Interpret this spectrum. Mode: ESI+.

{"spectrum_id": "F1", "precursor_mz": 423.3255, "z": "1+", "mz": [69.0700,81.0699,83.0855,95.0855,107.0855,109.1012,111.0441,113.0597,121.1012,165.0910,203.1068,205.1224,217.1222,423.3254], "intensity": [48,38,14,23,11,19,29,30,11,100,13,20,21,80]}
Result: The ion is C29H43O2+. (p = 1.00). Observed at 587 s.
Assigned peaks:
- 423.3254 precursor
- 217.1222 C14H17O2+
- 205.1224 C13H17O2+
- 203.1068 C13H15O2+
- 165.0910 C10H13O2+
- 121.1012 C9H13+
- 113.0597 C6H9O2+
- 111.0441 C6H7O2+
- 109.1012 C8H13+
- 107.0855 C8H11+
- 95.0855 C7H11+
- 83.0855 C6H11+
- 81.0699 C6H9+
- 69.0700 C5H9+

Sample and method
Species: Alternaria
MS platform: Q Exactive
Material: fungal culture extract
Time: 3 weeks
Method: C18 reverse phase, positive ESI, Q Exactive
Extract: ethyl acetate
Title: Chemical and Genetic Fungal Diversity
